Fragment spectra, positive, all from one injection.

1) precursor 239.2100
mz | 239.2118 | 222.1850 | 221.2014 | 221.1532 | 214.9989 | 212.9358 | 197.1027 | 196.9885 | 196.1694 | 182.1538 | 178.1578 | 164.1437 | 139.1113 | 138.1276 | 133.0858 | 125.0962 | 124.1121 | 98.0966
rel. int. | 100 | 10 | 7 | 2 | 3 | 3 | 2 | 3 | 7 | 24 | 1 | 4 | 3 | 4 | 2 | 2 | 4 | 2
annotation | precursor | C14H24NO+ loss of NH3 | C14H25N2+ loss of H2O | - | - | - | - | - | C12H22NO+ loss of C2H5N | C11H20NO+ loss of C3H7N | - | C11H18N+ loss of C3H9NO | C9H15O+ | C9H16N+ | - | C8H13O+ | C8H14N+ | C6H12N+
-> Ion formula C14H27N2O+; adduct and structure open. Eluted at 0.9 min.

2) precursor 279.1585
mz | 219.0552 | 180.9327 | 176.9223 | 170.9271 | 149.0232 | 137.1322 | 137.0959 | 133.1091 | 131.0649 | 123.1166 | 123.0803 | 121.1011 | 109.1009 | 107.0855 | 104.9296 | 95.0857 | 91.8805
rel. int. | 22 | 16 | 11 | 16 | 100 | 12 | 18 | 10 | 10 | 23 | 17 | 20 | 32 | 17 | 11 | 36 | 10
annotation | - | - | - | - | C8H5O3+ | C10H17+ | C9H13O+ | - | - | C9H15+ | C8H11O+ | C9H13+ | C8H13+ | C8H11+ | - | C7H11+ | -
-> C16H23O4+; most likely C16H22O4 as [M+H]+. No structure assigned. Eluted at 1.6 min.
Structure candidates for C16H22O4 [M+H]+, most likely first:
- 0.30 Dibutyl phthalate, CCCCOC(=O)c1ccccc1C(=O)OCCCC
- 0.05 Diisobutyl phthalate, CC(C)COC(=O)c1ccccc1C(=O)OCC(C)C
- 0.65 something else

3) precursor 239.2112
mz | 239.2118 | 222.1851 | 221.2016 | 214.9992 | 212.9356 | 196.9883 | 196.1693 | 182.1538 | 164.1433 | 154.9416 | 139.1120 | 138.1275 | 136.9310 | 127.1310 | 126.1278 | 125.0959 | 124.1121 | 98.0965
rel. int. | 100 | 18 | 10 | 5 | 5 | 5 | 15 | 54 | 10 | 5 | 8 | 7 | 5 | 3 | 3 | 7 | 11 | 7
annotation | precursor | C14H24NO+ loss of NH3 | C14H25N2+ loss of H2O | - | - | - | C12H22NO+ loss of C2H5N | C11H20NO+ loss of C3H7N | C11H18N+ loss of C3H9NO | - | C9H15O+ | C9H16N+ | - | - | C8H16N+ | C8H13O+ | C8H14N+ | C6H12N+
-> Ion formula C14H27N2O+; adduct and structure open. Eluted at 2.0 min.

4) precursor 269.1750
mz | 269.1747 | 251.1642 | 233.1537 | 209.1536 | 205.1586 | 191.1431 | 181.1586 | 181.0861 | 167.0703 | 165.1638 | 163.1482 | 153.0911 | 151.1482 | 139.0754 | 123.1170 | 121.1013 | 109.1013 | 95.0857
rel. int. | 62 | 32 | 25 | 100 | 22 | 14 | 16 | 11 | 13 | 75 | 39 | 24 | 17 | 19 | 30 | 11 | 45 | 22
annotation | precursor | C15H23O3+ loss of H2O | C15H21O2+ loss of 2 H2O | C13H21O2+ loss of C2H4O2 | C14H21O+ loss of CH2O2 + H2O | C13H19O+ loss of C2H6O3 | C12H21O+ loss of C3H4O3 | C10H13O3+ loss of C5H12O | C9H11O3+ | C12H21+ | C12H19+ | C9H13O2+ | C11H19+ | C8H11O2+ | C9H15+ | C9H13+ | C8H13+ | C7H11+
-> Ion formula C15H25O4+; adduct and structure open. Eluted at 2.7 min.

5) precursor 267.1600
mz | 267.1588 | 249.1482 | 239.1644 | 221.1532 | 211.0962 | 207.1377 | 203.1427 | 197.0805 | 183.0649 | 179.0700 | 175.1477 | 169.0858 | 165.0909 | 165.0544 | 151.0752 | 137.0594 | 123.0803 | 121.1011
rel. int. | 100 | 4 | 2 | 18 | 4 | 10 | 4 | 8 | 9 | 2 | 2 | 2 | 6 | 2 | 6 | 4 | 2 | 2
annotation | precursor | C15H21O3+ loss of H2O | C14H23O3+ loss of CO | C14H21O2+ loss of CH2O2 | C11H15O4+ loss of C4H8 | C13H19O2+ loss of C2H4O2 | C14H19O+ loss of CH2O2 + H2O | C10H13O4+ loss of C5H10 | C9H11O4+ loss of C6H12 | C10H11O3+ loss of C5H12O | C13H19+ loss of C2H4O4 | C9H13O3+ loss of C6H10O | C10H13O2+ | C9H9O3+ | C9H11O2+ | C8H9O2+ | C8H11O+ | C9H13+
-> Ion formula probably C15H23O4+. Eluted at 2.8 min.

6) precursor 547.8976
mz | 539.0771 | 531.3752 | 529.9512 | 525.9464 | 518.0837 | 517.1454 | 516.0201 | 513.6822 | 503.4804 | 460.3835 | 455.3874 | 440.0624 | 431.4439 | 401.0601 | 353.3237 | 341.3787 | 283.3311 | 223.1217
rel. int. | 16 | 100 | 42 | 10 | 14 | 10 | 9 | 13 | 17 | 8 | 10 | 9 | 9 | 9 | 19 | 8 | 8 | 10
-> Not annotated. Eluted at 3.4 min.

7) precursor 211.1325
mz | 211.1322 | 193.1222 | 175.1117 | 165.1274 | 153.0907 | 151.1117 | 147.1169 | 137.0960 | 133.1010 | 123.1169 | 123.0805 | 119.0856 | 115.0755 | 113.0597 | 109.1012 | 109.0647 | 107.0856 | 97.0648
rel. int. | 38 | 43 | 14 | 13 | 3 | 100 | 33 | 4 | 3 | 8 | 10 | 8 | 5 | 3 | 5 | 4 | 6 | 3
annotation | precursor | C12H17O2+ loss of H2O | C12H15O+ loss of 2 H2O | C11H17O+ loss of CH2O2 | - | C10H15O+ loss of C2H4O2 | C11H15+ loss of CH2O2 + H2O | C9H13O+ loss of C3H6O2 | - | C9H15+ loss of C3H4O3 | C8H11O+ loss of C4H8O2 | C9H11+ loss of C3H8O3 | C6H11O2+ loss of C6H8O | - | C8H13+ | - | C8H11+ | -
-> C12H19O3+; most likely C12H18O3 as [M+H]+. No structure assigned. Eluted at 4.3 min.

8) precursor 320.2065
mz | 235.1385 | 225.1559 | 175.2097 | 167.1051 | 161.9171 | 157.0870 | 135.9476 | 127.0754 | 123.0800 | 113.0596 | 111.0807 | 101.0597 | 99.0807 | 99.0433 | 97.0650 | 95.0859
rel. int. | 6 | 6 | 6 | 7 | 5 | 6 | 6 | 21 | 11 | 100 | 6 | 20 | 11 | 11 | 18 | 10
annotation | - | - | - | - | - | - | - | C7H11O2+ | C8H11O+ | C6H9O2+ | C7H11O+ | C5H9O2+ | C6H11O+ | C5H7O2+ | C6H9O+ | C7H11+
-> C15H30NO6+; most likely C15H26O6 as [M+NH4]+. No structure assigned. Eluted at 4.4 min.
Structure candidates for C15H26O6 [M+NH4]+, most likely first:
- 0.10 CC1(C)OCC(C2OC(C)(C)OC2C2COC(C)(C)O2)O1
- 0.90 something else

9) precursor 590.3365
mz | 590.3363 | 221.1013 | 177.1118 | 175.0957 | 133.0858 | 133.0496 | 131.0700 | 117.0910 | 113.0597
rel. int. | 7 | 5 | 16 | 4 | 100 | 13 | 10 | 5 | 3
annotation | precursor | C9H17O6+ | C8H17O4+ | C8H15O4+ | C6H13O3+ | C5H9O4+ | C6H11O3+ | C6H13O2+ | -
-> C25H52NO14+; most likely C25H48O14 as [M+NH4]+. No structure assigned. Eluted at 4.5 min.
Structure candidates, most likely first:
- 0.07 C=COCCOCCOCCOCCOCCOCCOCCOCCOCCOCCOCCOC(=O)O as [M+NH4]+ (in silico)
- 0.06 NCCOCCOCCOCCOCCOCCOCCOCCOCCOCCOCCOCCOC(=O)O as [M+H]+
- 0.04 C=COC(=O)OCCOCCOCCOCCOCCOCCOCCOCCOCCOCCOCCO as [M+NH4]+ (in silico)
- 0.83 something else

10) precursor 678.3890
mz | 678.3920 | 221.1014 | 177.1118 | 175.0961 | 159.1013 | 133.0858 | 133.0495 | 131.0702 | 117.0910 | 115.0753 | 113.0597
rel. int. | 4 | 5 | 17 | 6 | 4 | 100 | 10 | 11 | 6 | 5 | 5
annotation | precursor | C9H17O6+ | C8H17O4+ | C8H15O4+ | C8H15O3+ | C6H13O3+ | C5H9O4+ | C6H11O3+ | C6H13O2+ | C6H11O2+ | C6H9O2+
-> C29H60NO16+; most likely C29H56O16 as [M+NH4]+. No structure assigned. Eluted at 4.6 min.
Structure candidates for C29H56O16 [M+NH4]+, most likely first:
- 0.07 C=COCCOCCOCCOCCOCCOCCOCCOCCOCCOCCOCCOCCOCCOC(=O)O (in silico)
- 0.05 CC(C)(C)OC(=O)COCCOCCOCCOCCOCCOCCOCCOCCOCCOCCOCCOC(=O)O (in silico)
- 0.88 something else

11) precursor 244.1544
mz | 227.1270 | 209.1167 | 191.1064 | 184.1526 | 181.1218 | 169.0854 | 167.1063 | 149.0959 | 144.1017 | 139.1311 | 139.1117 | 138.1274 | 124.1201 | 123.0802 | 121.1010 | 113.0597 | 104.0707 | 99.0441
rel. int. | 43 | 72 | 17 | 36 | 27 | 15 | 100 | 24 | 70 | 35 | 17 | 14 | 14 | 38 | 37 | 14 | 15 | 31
annotation | C12H19O4+ loss of NH3 | C12H17O3+ loss of H2O + NH3 | C12H15O2+ loss of 2 H2O + NH3 | - | C11H17O2+ loss of CH5NO2 | C9H13O3+ loss of C3H9NO | C10H15O2+ loss of C2H7NO2 | C10H13O+ loss of C2H9NO3 | C7H14NO2+ | - | C9H15O+ | C9H16N+ | - | C8H11O+ | C9H13+ | C6H9O2+ | C4H10NO2+ | C5H7O2+
-> Ion formula C12H22NO4+; adduct and structure open. Eluted at 5.0 min.

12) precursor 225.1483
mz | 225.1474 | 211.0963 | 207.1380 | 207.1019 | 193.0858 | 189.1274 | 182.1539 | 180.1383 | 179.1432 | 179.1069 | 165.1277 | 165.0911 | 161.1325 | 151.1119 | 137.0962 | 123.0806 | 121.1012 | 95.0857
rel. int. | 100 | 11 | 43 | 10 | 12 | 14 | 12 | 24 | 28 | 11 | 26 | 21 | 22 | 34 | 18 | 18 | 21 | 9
annotation | precursor | - | C13H19O2+ loss of H2O | - | - | C13H17O+ loss of 2 H2O | - | - | C12H19O+ loss of CH2O2 | C11H15O2+ loss of C2H6O | C11H17O+ loss of C2H4O2 | C10H13O2+ loss of C3H8O | C12H17+ loss of CH2O2 + H2O | C10H15O+ loss of C3H6O2 | C9H13O+ loss of C4H8O2 | C8H11O+ | C9H13+ | C7H11+
-> Ion formula C13H21O3+; adduct and structure open. Another ion of the same compound would help confirm this. Eluted at 5.3 min.

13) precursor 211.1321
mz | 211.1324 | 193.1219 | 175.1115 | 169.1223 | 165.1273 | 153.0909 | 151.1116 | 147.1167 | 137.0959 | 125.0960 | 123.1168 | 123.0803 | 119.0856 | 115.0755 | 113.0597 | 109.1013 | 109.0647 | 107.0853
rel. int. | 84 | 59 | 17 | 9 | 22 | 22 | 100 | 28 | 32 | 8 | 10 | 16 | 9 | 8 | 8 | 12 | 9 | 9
annotation | precursor | C12H17O2+ loss of H2O | C12H15O+ loss of 2 H2O | C10H17O2+ loss of C2H2O | C11H17O+ loss of CH2O2 | C9H13O2+ loss of C3H6O | C10H15O+ loss of C2H4O2 | C11H15+ loss of CH2O2 + H2O | C9H13O+ loss of C3H6O2 | C8H13O+ loss of C4H6O2 | C9H15+ loss of C3H4O3 | C8H11O+ loss of C4H8O2 | C9H11+ loss of C3H8O3 | C6H11O2+ loss of C6H8O | C6H9O2+ loss of C6H10O | C8H13+ | C7H9O+ | C8H11+
-> C12H19O3+; most likely C12H18O3 as [M+H]+. No structure assigned. Eluted at 5.3 min.

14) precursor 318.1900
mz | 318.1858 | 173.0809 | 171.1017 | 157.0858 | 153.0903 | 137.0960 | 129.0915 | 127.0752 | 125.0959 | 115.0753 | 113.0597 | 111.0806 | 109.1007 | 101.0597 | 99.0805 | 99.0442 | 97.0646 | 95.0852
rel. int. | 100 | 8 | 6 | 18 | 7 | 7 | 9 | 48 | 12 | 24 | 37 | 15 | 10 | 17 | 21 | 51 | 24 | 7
annotation | - | C8H13O4+ | C9H15O3+ | C8H13O3+ | C9H13O2+ | C9H13O+ | C7H13O2+ | C7H11O2+ | C8H13O+ | C6H11O2+ | C6H9O2+ | C7H11O+ | C8H13+ | C5H9O2+ | C6H11O+ | C5H7O2+ | C6H9O+ | C7H11+
-> C15H28NO6+; most likely C15H24O6 as [M+NH4]+. No structure assigned. Eluted at 5.7 min.

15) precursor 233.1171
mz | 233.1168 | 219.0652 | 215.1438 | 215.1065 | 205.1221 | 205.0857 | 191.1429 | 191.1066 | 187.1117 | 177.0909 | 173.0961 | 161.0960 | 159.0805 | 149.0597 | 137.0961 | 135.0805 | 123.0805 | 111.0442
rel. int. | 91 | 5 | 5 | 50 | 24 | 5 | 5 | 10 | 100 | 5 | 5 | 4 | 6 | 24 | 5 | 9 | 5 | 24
annotation | precursor | - | - | C14H15O2+ loss of H2O | C13H17O2+ loss of CO | C12H13O3+ loss of C2H4 | - | C12H15O2+ loss of C2H2O | C13H15O+ loss of CH2O2 | C11H13O2+ loss of C3H4O | C12H13O+ loss of C2H4O2 | C11H13O+ loss of C3H4O2 | C11H11O+ loss of C3H6O2 | C9H9O2+ loss of C5H8O | C9H13O+ loss of C5H4O2 | C9H11O+ loss of C5H6O2 | C8H11O+ | C6H7O2+
-> C14H17O3+; most likely C14H16O3 as [M+H]+. No structure assigned. Eluted at 5.7 min.

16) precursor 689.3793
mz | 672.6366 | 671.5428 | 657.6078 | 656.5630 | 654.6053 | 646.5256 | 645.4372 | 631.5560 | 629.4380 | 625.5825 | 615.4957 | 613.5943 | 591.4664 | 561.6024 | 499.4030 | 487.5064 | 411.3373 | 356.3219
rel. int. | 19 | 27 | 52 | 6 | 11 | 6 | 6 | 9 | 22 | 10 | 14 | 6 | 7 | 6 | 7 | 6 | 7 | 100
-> No confident match or formula. Eluted at 5.8 min.

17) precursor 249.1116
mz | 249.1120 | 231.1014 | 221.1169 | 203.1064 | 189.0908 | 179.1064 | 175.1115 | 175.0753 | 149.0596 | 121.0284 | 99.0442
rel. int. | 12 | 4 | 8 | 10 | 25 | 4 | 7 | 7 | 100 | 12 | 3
annotation | precursor | - | C13H17O3+ loss of CO | C13H15O2+ loss of CH2O2 | C12H13O2+ loss of C2H4O2 | - | C12H15O+ loss of C2H2O3 | C11H11O2+ loss of C3H6O2 | C9H9O2+ | C7H5O2+ | -
-> Ion formula C14H17O4+; adduct and structure open. Eluted at 6.0 min.

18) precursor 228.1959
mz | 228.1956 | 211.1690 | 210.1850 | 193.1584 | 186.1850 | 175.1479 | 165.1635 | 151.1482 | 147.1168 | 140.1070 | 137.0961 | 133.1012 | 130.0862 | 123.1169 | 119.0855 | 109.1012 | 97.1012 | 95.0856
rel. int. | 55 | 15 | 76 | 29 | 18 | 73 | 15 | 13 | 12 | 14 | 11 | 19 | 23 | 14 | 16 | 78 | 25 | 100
annotation | precursor | C13H23O2+ loss of NH3 | C13H24NO+ loss of H2O | C13H21O+ loss of H2O + NH3 | C11H24NO+ loss of C2H2O | C13H19+ loss of 2 H2O + NH3 | C12H21+ loss of CH5NO2 | C11H19+ loss of C2H7NO2 | C11H15+ loss of C2H11NO2 | C8H14NO+ loss of C5H12O | - | C10H13+ loss of C3H13NO2 | C6H12NO2+ loss of C7H14 | C9H15+ | C9H11+ | C8H13+ | C7H13+ | C7H11+
-> Ion formula C13H26NO2+; adduct and structure open. Likely class: Fatty Acyls. Eluted at 6.2 min.

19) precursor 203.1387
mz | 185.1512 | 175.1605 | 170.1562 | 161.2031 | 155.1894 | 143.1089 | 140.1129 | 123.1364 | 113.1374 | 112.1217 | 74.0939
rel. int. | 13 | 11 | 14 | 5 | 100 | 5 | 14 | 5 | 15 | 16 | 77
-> Unassigned. Eluted at 6.3 min.

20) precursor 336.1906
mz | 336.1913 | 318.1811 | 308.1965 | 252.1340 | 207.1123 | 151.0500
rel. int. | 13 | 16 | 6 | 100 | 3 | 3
annotation | precursor | C17H24N3O3+ loss of H2O | C16H26N3O3+ loss of CO | C12H18N3O3+ loss of C5H8O | - | -
-> Level 4: C17H25N3O4 | [M+H]+. Eluted at 6.5 min.

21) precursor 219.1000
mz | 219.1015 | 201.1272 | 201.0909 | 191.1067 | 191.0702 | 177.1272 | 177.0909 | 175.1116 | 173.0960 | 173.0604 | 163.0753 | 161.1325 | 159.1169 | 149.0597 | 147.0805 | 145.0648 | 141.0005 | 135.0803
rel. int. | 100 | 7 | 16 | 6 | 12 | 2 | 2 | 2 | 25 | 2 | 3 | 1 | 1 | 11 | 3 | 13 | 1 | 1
annotation | precursor | - | C13H13O2+ loss of H2O | C12H15O2+ loss of CO | C11H11O3+ loss of C2H4 | - | C11H13O2+ loss of C2H2O | C12H15O+ loss of CO2 | C12H13O+ loss of CH2O2 | C11H9O2+ loss of C2H6O | C10H11O2+ loss of C3H4O | - | - | C9H9O2+ loss of C4H6O | C10H11O+ loss of C3H4O2 | C10H9O+ loss of C3H6O2 | - | -
-> Ion formula C13H15O3+; adduct and structure open. Eluted at 6.5 min.

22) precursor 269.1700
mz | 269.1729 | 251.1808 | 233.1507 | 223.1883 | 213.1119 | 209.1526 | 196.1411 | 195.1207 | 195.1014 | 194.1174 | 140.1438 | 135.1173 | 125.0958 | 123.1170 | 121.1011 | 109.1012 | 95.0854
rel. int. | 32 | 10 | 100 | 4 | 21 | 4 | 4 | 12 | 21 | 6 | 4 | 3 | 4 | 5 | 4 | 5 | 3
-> Not annotated. Eluted at 6.9 min.

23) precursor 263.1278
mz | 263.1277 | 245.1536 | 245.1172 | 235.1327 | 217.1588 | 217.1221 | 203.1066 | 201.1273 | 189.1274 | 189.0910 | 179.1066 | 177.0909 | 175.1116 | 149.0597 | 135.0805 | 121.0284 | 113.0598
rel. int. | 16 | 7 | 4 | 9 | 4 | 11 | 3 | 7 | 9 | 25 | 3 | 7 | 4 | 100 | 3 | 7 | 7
annotation | precursor | - | C15H17O3+ loss of H2O | C14H19O3+ loss of CO | - | C14H17O2+ loss of CH2O2 | - | C14H17O+ loss of CH2O3 | C13H17O+ loss of C2H2O3 | C12H13O2+ loss of C3H6O2 | - | C11H13O2+ loss of C4H6O2 | C12H15O+ loss of C3H4O3 | C9H9O2+ | - | C7H5O2+ | C6H9O2+
-> Ion formula C15H19O4+; adduct and structure open. Eluted at 7.0 min.

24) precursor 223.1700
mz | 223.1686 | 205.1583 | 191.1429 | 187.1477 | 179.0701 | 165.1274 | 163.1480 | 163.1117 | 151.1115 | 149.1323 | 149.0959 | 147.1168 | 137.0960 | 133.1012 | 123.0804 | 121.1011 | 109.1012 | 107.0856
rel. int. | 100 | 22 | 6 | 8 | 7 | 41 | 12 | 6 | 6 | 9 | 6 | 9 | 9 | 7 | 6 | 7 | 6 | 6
annotation | precursor | C14H21O+ loss of H2O | C13H19O+ loss of CH4O | C14H19+ loss of 2 H2O | - | C11H17O+ loss of C3H6O | C12H19+ loss of C2H4O2 | C11H15O+ loss of C3H8O | C10H15O+ loss of C4H8O | C11H17+ loss of C3H6O2 | C10H13O+ loss of C4H10O | C11H15+ loss of C3H8O2 | C9H13O+ loss of C5H10O | C10H13+ loss of C4H10O2 | C8H11O+ | C9H13+ | C8H13+ | C8H11+
-> C14H23O2+; most likely C14H22O2 as [M+H]+. No structure assigned. Eluted at 7.1 min.

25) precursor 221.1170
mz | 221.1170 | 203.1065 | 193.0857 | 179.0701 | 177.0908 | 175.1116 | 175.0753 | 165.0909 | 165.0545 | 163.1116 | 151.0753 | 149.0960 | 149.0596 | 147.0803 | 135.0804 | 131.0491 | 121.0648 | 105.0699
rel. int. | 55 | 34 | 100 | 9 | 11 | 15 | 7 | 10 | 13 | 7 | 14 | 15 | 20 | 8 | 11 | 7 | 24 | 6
annotation | precursor | C13H15O2+ loss of H2O | C11H13O3+ loss of C2H4 | C10H11O3+ loss of C3H6 | C11H13O2+ loss of C2H4O | C12H15O+ loss of CH2O2 | C11H11O2+ loss of C2H6O | C10H13O2+ loss of C3H4O | C9H9O3+ loss of C4H8 | C11H15O+ loss of C2H2O2 | C9H11O2+ loss of C4H6O | C10H13O+ loss of C3H4O2 | C9H9O2+ loss of C4H8O | C10H11O+ loss of C3H6O2 | C9H11O+ loss of C4H6O2 | C9H7O+ loss of C4H10O2 | C8H9O+ | C8H9+
-> Ion formula C13H17O3+; adduct and structure open. Eluted at 7.3 min.

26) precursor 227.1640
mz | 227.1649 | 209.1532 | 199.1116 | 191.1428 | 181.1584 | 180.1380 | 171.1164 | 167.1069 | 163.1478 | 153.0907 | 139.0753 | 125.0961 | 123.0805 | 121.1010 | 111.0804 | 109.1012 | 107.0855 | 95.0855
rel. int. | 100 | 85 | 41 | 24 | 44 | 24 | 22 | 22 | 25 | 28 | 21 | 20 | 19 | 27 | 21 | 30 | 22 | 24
annotation | precursor | C13H21O2+ loss of H2O | - | C13H19O+ loss of 2 H2O | C12H21O+ loss of CH2O2 | - | - | C10H15O2+ loss of C3H8O | C12H19+ loss of CH2O2 + H2O | C9H13O2+ loss of C4H10O | C8H11O2+ loss of C5H12O | C8H13O+ | C8H11O+ | C9H13+ | C7H11O+ | C8H13+ | C8H11+ | C7H11+
-> C13H23O3+; most likely C13H22O3 as [M+H]+. No structure assigned. Eluted at 7.3 min.

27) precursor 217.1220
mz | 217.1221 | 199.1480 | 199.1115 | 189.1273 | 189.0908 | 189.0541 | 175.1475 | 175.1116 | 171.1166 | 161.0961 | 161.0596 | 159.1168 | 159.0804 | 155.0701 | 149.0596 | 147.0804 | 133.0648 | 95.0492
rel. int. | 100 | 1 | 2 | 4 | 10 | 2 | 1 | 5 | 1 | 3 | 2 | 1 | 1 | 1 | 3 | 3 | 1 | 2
annotation | precursor | - | C14H15O+ loss of H2O | C13H17O+ loss of CO | C12H13O2+ loss of C2H4 | - | - | C12H15O+ loss of C2H2O | C13H15+ loss of CH2O2 | C11H13O+ loss of C3H4O | C10H9O2+ loss of C4H8 | C12H15+ loss of C2H2O2 | C11H11O+ loss of C3H6O | - | C9H9O2+ loss of C5H8 | C10H11O+ loss of C4H6O | C9H9O+ loss of C5H8O | C6H7O+
-> Ion formula C14H17O2+; adduct and structure open. Eluted at 7.6 min.

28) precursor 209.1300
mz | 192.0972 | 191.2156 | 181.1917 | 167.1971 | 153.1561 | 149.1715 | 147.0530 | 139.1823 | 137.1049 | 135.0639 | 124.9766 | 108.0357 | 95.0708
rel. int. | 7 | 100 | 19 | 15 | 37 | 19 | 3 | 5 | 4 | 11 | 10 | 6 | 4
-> Unassigned. Eluted at 8.2 min.

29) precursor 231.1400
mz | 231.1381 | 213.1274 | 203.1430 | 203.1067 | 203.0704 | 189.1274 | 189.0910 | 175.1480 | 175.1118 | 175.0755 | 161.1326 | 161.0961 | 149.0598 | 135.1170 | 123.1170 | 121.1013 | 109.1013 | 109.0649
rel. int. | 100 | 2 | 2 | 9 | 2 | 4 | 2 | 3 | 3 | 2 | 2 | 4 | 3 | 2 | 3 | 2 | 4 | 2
annotation | precursor | C15H17O+ loss of H2O | C14H19O+ loss of CO | C13H15O2+ loss of C2H4 | - | C13H17O+ loss of C2H2O | C12H13O2+ loss of C3H6 | C13H19+ loss of C2O2 | C12H15O+ loss of C3H4O | C11H11O2+ loss of C4H8 | C12H17+ loss of C3H2O2 | C11H13O+ loss of C4H6O | C9H9O2+ loss of C6H10 | C10H15+ loss of C5H4O2 | C9H15+ | C9H13+ | C8H13+ | C7H9O+
-> Ion formula C15H19O2+; adduct and structure open. Eluted at 8.8 min.

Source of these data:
Organism or sample type: Homo sapiens
MS platform: LTQ Orbitrap Velos
Study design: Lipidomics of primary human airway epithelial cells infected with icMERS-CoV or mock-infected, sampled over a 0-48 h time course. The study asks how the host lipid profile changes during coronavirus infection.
Sample metadata: time: 0 h; treatment: mock infection; material: primary human airway epithelial cells; method: lipidomics LC-MS/MS positive mode, HSS T3 column, LTQ Orbitrap Velos
Title: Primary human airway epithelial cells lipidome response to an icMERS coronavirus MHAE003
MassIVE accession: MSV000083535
